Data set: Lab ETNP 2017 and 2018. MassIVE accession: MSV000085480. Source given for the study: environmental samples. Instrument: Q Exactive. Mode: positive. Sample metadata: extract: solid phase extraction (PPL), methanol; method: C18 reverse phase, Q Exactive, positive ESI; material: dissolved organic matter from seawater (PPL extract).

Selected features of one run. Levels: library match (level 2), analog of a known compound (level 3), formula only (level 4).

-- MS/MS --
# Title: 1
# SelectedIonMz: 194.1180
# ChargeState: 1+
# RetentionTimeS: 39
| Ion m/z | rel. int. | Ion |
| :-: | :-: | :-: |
| 96.995 | 1 |  |
| 107.049 | 1 | C7H7O+ |
| 120.878 | 1 |  |
| 130.017 | 1 |  |
| 132.072 | 1 |  |
| 132.082 | 1 |  |
| 133.089 | 1 |  |
| 134.096 | 1 | C9H12N+ |
| 135.044 | 16 | C8H7O2+ |
| 135.092 | 1 |  |
| 136.076 | 1 | C8H10NO+ |
| 138.066 | 1 |  |
| 146.096 | 4 | C10H12N+ |
| 148.112 | 2 | C10H14N+ |
| 149.107 | 1 |  |
| 150.092 | 1 |  |
| 158.097 | 3 | C11H12N+ |
| 161.940 | 1 |  |
| 162.092 | 1 | C10H12NO+ |
| 162.112 | 1 |  |
| 176.084 | 1 |  |
| 176.107 | 14 | C11H14NO+ |
| 177.100 | 1 |  |
| 179.951 | 1 |  |
| 181.072 | 1 |  |
| 194.118 | 100 | precursor |
ID: Ion C11H16NO2+, likely [M+H]+ of C11H15NO2; structure open. Confidence 0.83.

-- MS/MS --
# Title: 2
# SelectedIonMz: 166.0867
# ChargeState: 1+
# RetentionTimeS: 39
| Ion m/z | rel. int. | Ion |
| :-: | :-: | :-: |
| 102.022 | 1 |  |
| 106.898 | 1 |  |
| 108.081 | 1 |  |
| 120.081 | 2 | C8H10N+ |
| 121.065 | 4 | C8H9O+ |
| 122.096 | 1 |  |
| 124.871 | 1 |  |
| 136.076 | 2 | C8H10NO+ |
| 137.084 | 1 |  |
| 138.055 | 1 |  |
| 148.076 | 23 | C9H10NO+ |
| 148.112 | 3 |  |
| 166.086 | 100 | precursor |
ID: Ion C9H12NO2+, likely [M+H]+ of C9H11NO2; structure open. Confidence 0.93.

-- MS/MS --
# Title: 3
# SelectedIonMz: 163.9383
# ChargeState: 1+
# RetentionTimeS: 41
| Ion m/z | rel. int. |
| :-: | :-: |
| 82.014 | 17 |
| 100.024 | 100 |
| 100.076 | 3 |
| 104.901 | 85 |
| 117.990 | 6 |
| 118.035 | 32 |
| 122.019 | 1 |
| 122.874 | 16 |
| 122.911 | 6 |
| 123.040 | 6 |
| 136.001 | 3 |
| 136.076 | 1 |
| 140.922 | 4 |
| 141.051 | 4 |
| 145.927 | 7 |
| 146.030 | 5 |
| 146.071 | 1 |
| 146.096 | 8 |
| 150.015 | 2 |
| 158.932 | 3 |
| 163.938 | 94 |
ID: No confident match or formula.

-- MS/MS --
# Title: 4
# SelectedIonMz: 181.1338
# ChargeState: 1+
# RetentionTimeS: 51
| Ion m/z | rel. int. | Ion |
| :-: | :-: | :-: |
| 79.054 | 1 |  |
| 81.034 | 2 | C5H5O+ |
| 81.045 | 2 | C4H5N2+ |
| 84.081 | 1 |  |
| 94.065 | 1 |  |
| 96.081 | 1 | C6H10N+ |
| 98.097 | 1 | C6H12N+ |
| 99.044 | 1 |  |
| 108.081 | 1 | C7H10N+ |
| 122.027 | 3 |  |
| 122.060 | 1 |  |
| 122.071 | 3 |  |
| 122.097 | 2 | C8H12N+ |
| 124.076 | 17 | C7H10NO+ |
| 135.092 | 1 | C8H11N2+ |
| 136.076 | 1 | C8H10NO+ |
| 136.112 | 19 | C9H14N+ |
| 139.098 | 2 |  |
| 140.107 | 7 | C8H14NO+ |
| 146.060 | 1 |  |
| 150.058 | 2 |  |
| 153.114 | 1 |  |
| 158.017 | 1 |  |
| 163.042 | 1 |  |
| 163.086 | 3 |  |
| 164.107 | 3 | C10H14NO+ |
| 181.133 | 100 | precursor |
ID: Composition C10H17N2O+; not identified further. Confidence 0.98.

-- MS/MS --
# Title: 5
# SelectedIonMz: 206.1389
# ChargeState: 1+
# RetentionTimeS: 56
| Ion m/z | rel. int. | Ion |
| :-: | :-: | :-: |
| 81.034 | 7 | C5H5O+ |
| 85.065 | 28 | C5H9O+ |
| 88.076 | 15 | C4H10NO+ |
| 97.065 | 4 |  |
| 100.076 | 1 |  |
| 111.080 | 8 | C7H11O+ |
| 112.076 | 3 |  |
| 113.060 | 100 | C6H9O2+ |
| 116.053 | 3 |  |
| 118.086 | 1 |  |
| 132.102 | 6 | C6H14NO2+ |
| 136.062 | 4 |  |
| 142.086 | 3 |  |
| 143.106 | 3 |  |
| 146.096 | 1 |  |
| 148.076 | 1 |  |
| 156.103 | 1 |  |
| 162.091 | 2 |  |
| 164.972 | 4 |  |
| 182.982 | 3 |  |
| 188.107 | 5 |  |
| 188.128 | 4 |  |
ID: Composition C9H20NO4+; not identified further. Confidence 0.99.

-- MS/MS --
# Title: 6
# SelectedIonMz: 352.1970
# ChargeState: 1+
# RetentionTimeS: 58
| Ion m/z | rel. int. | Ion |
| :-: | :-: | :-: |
| 83.049 | 2 |  |
| 85.029 | 5 | C4H5O2+ |
| 85.065 | 2 |  |
| 86.060 | 1 |  |
| 88.076 | 11 | C4H10NO+ |
| 95.049 | 2 |  |
| 96.081 | 7 | C6H10N+ |
| 98.060 | 9 | C5H8NO+ |
| 99.044 | 5 | C5H7O2+ |
| 100.076 | 7 | C5H10NO+ |
| 101.060 | 6 | C5H9O2+ |
| 102.091 | 2 |  |
| 111.044 | 2 |  |
| 112.076 | 7 | C6H10NO+ |
| 113.060 | 2 |  |
| 114.091 | 2 |  |
| 116.071 | 5 | C5H10NO2+ |
| 118.086 | 16 | C5H12NO2+ |
| 122.071 | 7 |  |
| 124.075 | 2 |  |
| 125.059 | 2 |  |
| 128.107 | 1 |  |
| 129.055 | 1 |  |
| 130.086 | 5 | C6H12NO2+ |
| 132.102 | 2 |  |
| 142.086 | 9 | C7H12NO2+ |
| 143.070 | 5 | C7H11O3+ |
| 156.102 | 8 | C8H14NO2+ |
| 174.112 | 100 | C8H16NO3+ |
| 178.107 | 2 |  |
| 188.129 | 11 | C9H18NO3+ |
| 192.123 | 5 | C8H18NO4+ |
| 200.091 | 1 |  |
| 259.118 | 1 |  |
| 334.186 | 4 | C15H28NO7+ |
| 352.200 | 48 | precursor |
ID: Composition C15H30NO8+; not identified further. Confidence 1.00.

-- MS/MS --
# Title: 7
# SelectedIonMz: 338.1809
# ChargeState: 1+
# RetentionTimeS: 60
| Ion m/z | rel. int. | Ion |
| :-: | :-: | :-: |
| 82.065 | 5 | C5H8N+ |
| 83.049 | 8 | C5H7O+ |
| 84.045 | 8 | C4H6NO+ |
| 85.029 | 11 | C4H5O2+ |
| 85.065 | 2 |  |
| 86.060 | 2 |  |
| 87.044 | 10 | C4H7O2+ |
| 88.076 | 7 | C4H10NO+ |
| 97.065 | 13 | C6H9O+ |
| 98.060 | 4 |  |
| 99.044 | 2 |  |
| 102.055 | 2 |  |
| 110.060 | 5 | C6H8NO+ |
| 111.044 | 5 | C6H7O2+ |
| 112.076 | 6 | C6H10NO+ |
| 113.060 | 3 |  |
| 114.092 | 5 | C6H12NO+ |
| 116.070 | 1 |  |
| 124.076 | 2 |  |
| 125.060 | 2 |  |
| 128.071 | 8 | C6H10NO2+ |
| 129.054 | 7 | C6H9O3+ |
| 130.086 | 3 |  |
| 142.086 | 10 | C7H12NO2+ |
| 143.070 | 2 |  |
| 156.101 | 1 |  |
| 160.097 | 100 | C7H14NO3+ |
| 174.112 | 55 | C8H16NO3+ |
| 178.108 | 1 |  |
| 192.123 | 5 | C8H18NO4+ |
| 228.123 | 4 |  |
| 246.134 | 1 |  |
| 320.169 | 10 | C14H26NO7+ |
ID: Composition C14H28NO8+; not identified further. Confidence 0.99.

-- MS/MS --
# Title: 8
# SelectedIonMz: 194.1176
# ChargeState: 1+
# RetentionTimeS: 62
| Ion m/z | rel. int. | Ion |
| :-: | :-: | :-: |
| 95.060 | 4 |  |
| 107.049 | 1 |  |
| 122.060 | 1 |  |
| 123.063 | 1 |  |
| 124.050 | 1 |  |
| 134.096 | 1 | C9H12N+ |
| 135.044 | 12 | C8H7O2+ |
| 138.066 | 1 |  |
| 139.095 | 1 |  |
| 141.970 | 1 |  |
| 146.096 | 6 | C10H12N+ |
| 148.112 | 3 | C10H14N+ |
| 149.071 | 5 |  |
| 149.107 | 1 |  |
| 158.097 | 3 | C11H12N+ |
| 170.973 | 1 |  |
| 176.069 | 1 |  |
| 176.082 | 2 |  |
| 176.107 | 17 | C11H14NO+ |
| 181.072 | 1 |  |
| 194.118 | 100 | precursor |
ID: Composition C11H16NO2+; not identified further. Confidence 0.98.

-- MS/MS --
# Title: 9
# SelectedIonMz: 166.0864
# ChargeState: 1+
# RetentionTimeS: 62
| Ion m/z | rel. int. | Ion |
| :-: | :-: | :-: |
| 120.081 | 1 |  |
| 121.065 | 2 | C8H9O+ |
| 136.076 | 2 | C8H10NO+ |
| 137.084 | 1 |  |
| 138.055 | 1 |  |
| 142.967 | 1 |  |
| 148.076 | 26 | C9H10NO+ |
| 148.111 | 1 |  |
| 166.086 | 100 | precursor |
ID: Ion C9H12NO2+, likely [M+H]+ of C9H11NO2; structure open. Confidence 0.94.

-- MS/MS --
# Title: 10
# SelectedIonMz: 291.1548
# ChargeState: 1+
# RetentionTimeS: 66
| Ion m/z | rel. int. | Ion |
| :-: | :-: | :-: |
| 75.108 | 1 |  |
| 88.076 | 10 | C4H10NO+ |
| 110.060 | 2 |  |
| 136.112 | 2 |  |
| 137.071 | 27 | C7H9N2O+ |
| 140.071 | 3 |  |
| 150.092 | 1 |  |
| 151.086 | 10 | C8H11N2O+ |
| 153.036 | 1 |  |
| 155.082 | 3 |  |
| 163.087 | 2 |  |
| 169.097 | 82 | C8H13N2O2+ |
| 170.081 | 3 |  |
| 179.081 | 79 | C9H11N2O2+ |
| 181.097 | 21 | C9H13N2O2+ |
| 193.097 | 100 | C10H13N2O2+ |
| 197.093 | 2 |  |
| 211.108 | 34 | C10H15N2O3+ |
| 213.124 | 2 |  |
| 227.119 | 2 |  |
| 231.134 | 6 | C10H19N2O4+ |
| 245.129 | 2 |  |
| 247.145 | 2 |  |
| 249.121 | 2 |  |
| 249.145 | 43 | C10H21N2O5+ |
| 273.124 | 6 |  |
| 273.161 | 3 |  |
ID: Ion C12H23N2O6+, likely [M+H]+ of C12H22N2O6; structure open. Confidence 0.96.

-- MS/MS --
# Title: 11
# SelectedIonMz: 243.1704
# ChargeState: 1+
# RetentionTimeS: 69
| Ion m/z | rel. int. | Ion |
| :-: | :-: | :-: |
| 84.044 | 1 |  |
| 95.085 | 3 | C7H11+ |
| 96.044 | 2 |  |
| 96.081 | 20 | C6H10N+ |
| 98.096 | 1 |  |
| 110.060 | 5 | C6H8NO+ |
| 112.076 | 12 | C6H10NO+ |
| 112.112 | 16 | C7H14N+ |
| 114.091 | 3 | C6H12NO+ |
| 114.128 | 10 | C7H16N+ |
| 124.075 | 4 | C7H10NO+ |
| 124.112 | 1 |  |
| 125.060 | 1 |  |
| 125.070 | 1 |  |
| 138.091 | 1 |  |
| 140.070 | 5 | C7H10NO2+ |
| 146.096 | 4 | C10H12N+ |
| 151.086 | 2 |  |
| 152.107 | 13 | C9H14NO+ |
| 164.143 | 2 |  |
| 169.133 | 16 | C9H17N2O+ |
| 180.137 | 4 | C11H18NO+ |
| 181.097 | 3 | C9H13N2O2+ |
| 181.134 | 46 | C10H17N2O+ |
| 183.112 | 1 |  |
| 184.097 | 4 | C9H14NO3+ |
| 187.145 | 1 |  |
| 197.165 | 30 | C11H21N2O+ |
| 201.123 | 5 | C9H17N2O3+ |
| 207.149 | 6 | C12H19N2O+ |
| 208.133 | 4 | C12H18NO2+ |
| 211.108 | 3 |  |
| 225.125 | 7 |  |
| 225.159 | 22 | C12H21N2O2+ |
| 226.144 | 1 |  |
| 243.170 | 100 | precursor |
ID: Composition C12H23N2O3+; not identified further. Confidence 0.98.

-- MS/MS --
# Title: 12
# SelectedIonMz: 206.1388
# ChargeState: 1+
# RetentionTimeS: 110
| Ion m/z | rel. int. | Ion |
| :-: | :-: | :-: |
| 76.076 | 100 | C3H10NO+ |
| 83.049 | 1 |  |
| 84.044 | 1 | C4H6NO+ |
| 85.065 | 6 | C5H9O+ |
| 95.049 | 6 | C6H7O+ |
| 102.055 | 30 | C4H8NO2+ |
| 103.075 | 5 | C5H11O2+ |
| 110.060 | 1 |  |
| 111.045 | 1 |  |
| 116.053 | 1 |  |
| 126.092 | 1 |  |
| 145.088 | 2 |  |
| 146.097 | 1 |  |
| 152.107 | 1 | C9H14NO+ |
| 160.112 | 2 |  |
| 162.092 | 2 |  |
| 164.070 | 1 |  |
| 170.118 | 24 | C9H16NO2+ |
| 174.104 | 3 |  |
| 178.122 | 1 |  |
| 188.070 | 11 |  |
| 188.107 | 17 |  |
| 188.128 | 49 | C9H18NO3+ |
| 206.138 | 66 | precursor |
ID: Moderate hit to Dexpanthenol, C(=O)(NCCCO)C(O)C(C)(C)CO; C9H19NO4 as [M+H]+. The formula is firmer than the structure.

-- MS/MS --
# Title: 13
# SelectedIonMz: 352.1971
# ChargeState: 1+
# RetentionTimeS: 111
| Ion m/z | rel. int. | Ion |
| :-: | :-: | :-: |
| 83.049 | 3 |  |
| 85.029 | 5 | C4H5O2+ |
| 85.065 | 12 | C5H9O+ |
| 87.044 | 3 |  |
| 88.076 | 26 | C4H10NO+ |
| 97.065 | 4 | C6H9O+ |
| 98.060 | 3 |  |
| 99.044 | 10 | C5H7O2+ |
| 102.055 | 10 | C4H8NO2+ |
| 112.076 | 4 | C6H10NO+ |
| 114.091 | 3 |  |
| 115.076 | 4 |  |
| 129.054 | 3 |  |
| 132.102 | 19 | C6H14NO2+ |
| 142.086 | 4 |  |
| 143.070 | 10 | C7H11O3+ |
| 160.096 | 4 |  |
| 174.113 | 100 | C8H16NO3+ |
| 192.123 | 86 | C8H18NO4+ |
| 262.911 | 2 |  |
| 334.185 | 3 |  |
ID: Composition C15H30NO8+; not identified further. Confidence 0.99.

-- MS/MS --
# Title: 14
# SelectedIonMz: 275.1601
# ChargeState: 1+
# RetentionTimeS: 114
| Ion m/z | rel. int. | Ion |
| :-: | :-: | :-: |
| 81.070 | 1 |  |
| 112.076 | 4 | C6H10NO+ |
| 113.060 | 2 |  |
| 139.087 | 100 | C7H11N2O+ |
| 140.071 | 5 | C7H10NO2+ |
| 154.086 | 27 | C8H12NO2+ |
| 157.097 | 2 |  |
| 163.087 | 33 | C9H11N2O+ |
| 165.102 | 2 |  |
| 170.118 | 2 |  |
| 181.097 | 49 | C9H13N2O2+ |
| 183.113 | 9 | C9H15N2O2+ |
| 201.123 | 7 | C9H17N2O3+ |
| 213.123 | 1 |  |
| 215.139 | 12 | C10H19N2O3+ |
| 225.123 | 3 |  |
| 233.150 | 22 | C10H21N2O4+ |
| 243.134 | 2 |  |
| 257.127 | 1 |  |
| 257.150 | 5 | C12H21N2O4+ |
| 275.161 | 16 | precursor |
ID: Composition C12H23N2O5+; not identified further. Confidence 0.95.

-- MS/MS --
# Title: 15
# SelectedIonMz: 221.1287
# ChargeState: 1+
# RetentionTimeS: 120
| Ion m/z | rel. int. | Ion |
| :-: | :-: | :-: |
| 79.055 | 1 | C6H7+ |
| 83.049 | 1 | C5H7O+ |
| 89.022 | 1 |  |
| 90.976 | 4 |  |
| 91.054 | 1 | C7H7+ |
| 95.049 | 1 |  |
| 97.065 | 1 | C6H9O+ |
| 101.071 | 2 | C4H9N2O+ |
| 105.070 | 1 | C8H9+ |
| 109.064 | 1 | C7H9O+ |
| 110.060 | 1 | C6H8NO+ |
| 111.044 | 1 | C6H7O2+ |
| 120.081 | 5 | C8H10N+ |
| 133.101 | 1 |  |
| 149.135 | 1 |  |
| 158.096 | 3 | C11H12N+ |
| 162.091 | 2 | C10H12NO+ |
| 163.086 | 1 | C9H11N2O+ |
| 175.086 | 1 | C10H11N2O+ |
| 176.107 | 4 | C11H14NO+ |
| 177.102 | 4 | C10H13N2O+ |
| 179.118 | 1 | C10H15N2O+ |
| 193.097 | 1 | C10H13N2O2+ |
| 194.080 | 1 |  |
| 203.082 | 5 |  |
| 203.118 | 16 | C12H15N2O+ |
| 204.101 | 1 |  |
| 221.128 | 100 | precursor |
ID: Composition C12H17N2O2+; not identified further. Confidence 0.99.

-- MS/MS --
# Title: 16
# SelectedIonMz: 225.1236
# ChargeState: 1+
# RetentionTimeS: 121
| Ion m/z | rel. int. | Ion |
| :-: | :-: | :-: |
| 81.034 | 3 |  |
| 109.065 | 8 | C7H9O+ |
| 111.044 | 2 |  |
| 119.086 | 2 |  |
| 125.060 | 2 |  |
| 133.076 | 100 | C8H9N2+ |
| 134.060 | 8 | C8H8NO+ |
| 166.086 | 2 |  |
| 175.087 | 51 | C10H11N2O+ |
| 177.102 | 2 |  |
| 180.102 | 2 |  |
| 193.097 | 5 | C10H13N2O2+ |
| 207.114 | 8 |  |
| 208.097 | 2 |  |
| 225.125 | 21 | precursor |
ID: Composition C11H17N2O3+; not identified further. Likely class: Benzene and substituted derivatives. Confidence 0.99.

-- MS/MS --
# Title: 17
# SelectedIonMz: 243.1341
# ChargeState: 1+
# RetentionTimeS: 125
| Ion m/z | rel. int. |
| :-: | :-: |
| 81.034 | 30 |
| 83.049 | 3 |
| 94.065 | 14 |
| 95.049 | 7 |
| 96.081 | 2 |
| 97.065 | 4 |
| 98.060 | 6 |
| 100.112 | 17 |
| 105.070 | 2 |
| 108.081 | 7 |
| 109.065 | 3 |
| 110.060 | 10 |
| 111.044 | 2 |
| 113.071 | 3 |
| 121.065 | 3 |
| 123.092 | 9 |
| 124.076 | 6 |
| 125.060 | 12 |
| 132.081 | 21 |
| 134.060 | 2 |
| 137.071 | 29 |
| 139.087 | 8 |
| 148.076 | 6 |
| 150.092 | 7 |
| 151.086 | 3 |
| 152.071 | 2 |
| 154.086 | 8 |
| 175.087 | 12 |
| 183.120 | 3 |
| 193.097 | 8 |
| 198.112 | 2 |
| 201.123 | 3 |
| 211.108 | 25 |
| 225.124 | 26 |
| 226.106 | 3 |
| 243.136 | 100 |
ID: Not annotated.

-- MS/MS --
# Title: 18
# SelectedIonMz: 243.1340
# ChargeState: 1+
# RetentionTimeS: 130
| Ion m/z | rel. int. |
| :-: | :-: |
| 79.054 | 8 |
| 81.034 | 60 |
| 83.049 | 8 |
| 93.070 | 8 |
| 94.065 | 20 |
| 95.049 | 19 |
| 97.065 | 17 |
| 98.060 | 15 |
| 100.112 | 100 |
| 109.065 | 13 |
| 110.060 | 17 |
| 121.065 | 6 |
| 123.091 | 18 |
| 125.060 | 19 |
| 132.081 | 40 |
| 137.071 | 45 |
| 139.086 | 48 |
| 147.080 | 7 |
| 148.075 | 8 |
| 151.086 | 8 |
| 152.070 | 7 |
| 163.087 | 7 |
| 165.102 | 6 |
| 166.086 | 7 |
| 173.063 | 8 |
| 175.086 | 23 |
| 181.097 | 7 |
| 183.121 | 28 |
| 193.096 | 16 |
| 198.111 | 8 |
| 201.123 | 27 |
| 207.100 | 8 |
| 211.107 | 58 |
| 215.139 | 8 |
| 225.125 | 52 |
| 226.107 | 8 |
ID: No annotation.
